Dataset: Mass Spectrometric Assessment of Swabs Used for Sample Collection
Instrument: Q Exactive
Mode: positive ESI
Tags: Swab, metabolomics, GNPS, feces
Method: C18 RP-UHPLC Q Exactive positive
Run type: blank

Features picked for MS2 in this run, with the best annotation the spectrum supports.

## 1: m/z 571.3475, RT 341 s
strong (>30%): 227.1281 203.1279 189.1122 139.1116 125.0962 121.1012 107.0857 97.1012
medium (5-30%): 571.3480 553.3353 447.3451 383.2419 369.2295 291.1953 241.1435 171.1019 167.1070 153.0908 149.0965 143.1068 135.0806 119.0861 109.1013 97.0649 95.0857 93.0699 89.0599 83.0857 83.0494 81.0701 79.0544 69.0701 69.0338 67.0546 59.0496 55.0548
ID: Precursor ion composition C30H51O10+; no structure assigned.
Annotated peaks: 55.0548 C4H7+; 59.0496 C3H7O+; 67.0546 C5H7+; 69.0338 C4H5O+; 69.0701 C5H9+; 79.0544 C6H7+; 81.0701 C6H9+; 83.0494 C5H7O+; 83.0857 C6H11+; 89.0599 C4H9O2+; 93.0699 C7H9+; 95.0857 C7H11+; 97.0649 C6H9O+; 97.1012 C7H13+; 107.0857 C8H11+; 109.1013 C8H13+; 119.0861 C9H11+; 121.1012 C9H13+; 125.0962 C8H13O+; 135.0806 C9H11O+; 139.1116 C9H15O+; 143.1068 C8H15O2+; 149.0965 C10H13O+; 153.0908 C9H13O2+; 167.1070 C10H15O2+; 171.1019 C9H15O3+; 189.1122 C9H17O4+; 203.1279 C10H19O4+; 227.1281 C12H19O4+; 241.1435 C13H21O4+; 291.1953 C18H27O3+; 383.2419 C21H35O6+ loss of C9H16O4; 447.3451 C28H47O4+ loss of C2H4O6; 553.3353 C30H49O9+ loss of H2O; 571.3480 precursor

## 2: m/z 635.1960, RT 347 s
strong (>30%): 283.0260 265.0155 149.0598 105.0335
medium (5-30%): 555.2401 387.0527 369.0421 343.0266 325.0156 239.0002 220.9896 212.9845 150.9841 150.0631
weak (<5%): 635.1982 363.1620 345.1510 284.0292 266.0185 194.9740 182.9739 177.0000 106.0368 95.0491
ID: Unknown.

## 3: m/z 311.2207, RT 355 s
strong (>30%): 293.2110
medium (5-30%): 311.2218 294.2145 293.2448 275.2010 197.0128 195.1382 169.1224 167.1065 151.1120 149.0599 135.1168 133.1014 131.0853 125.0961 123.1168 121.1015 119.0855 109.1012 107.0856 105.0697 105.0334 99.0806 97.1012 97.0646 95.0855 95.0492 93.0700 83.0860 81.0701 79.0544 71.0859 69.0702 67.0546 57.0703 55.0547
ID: Level 3: related to FA 18:2;O, with +O -H2 (+13.9793 Da). (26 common, 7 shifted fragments) Ion C18H31O4+, neutral C18H30O4. The link is tentative.
Annotated peaks: 55.0547 C4H7+; 57.0703 C4H9+; 67.0546 C5H7+; 69.0702 C5H9+; 71.0859 C5H11+; 79.0544 C6H7+; 81.0701 C6H9+; 83.0860 C6H11+; 93.0700 C7H9+; 95.0492 C6H7O+; 95.0855 C7H11+; 97.0646 C6H9O+; 97.1012 C7H13+; 99.0806 C6H11O+; 105.0334 C7H5O+; 105.0697 C8H9+; 107.0856 C8H11+; 109.1012 C8H13+; 119.0855 C9H11+ loss of C9H20O4; 121.1015 C9H13+ loss of C9H18O4; 123.1168 C9H15+ loss of C9H16O4; 125.0961 C8H13O+ loss of C10H18O3; 131.0853 C10H11+ loss of C8H20O4; 133.1014 C10H13+ loss of C8H18O4; 135.1168 C10H15+ loss of C8H16O4; 149.0599 C9H9O2+ loss of C9H22O2; 151.1120 C10H15O+ loss of C8H16O3; 167.1065 C10H15O2+ loss of C8H16O2; 275.2010 C18H27O2+ loss of 2 H2O; 293.2110 C18H29O3+ loss of H2O; 311.2218 precursor
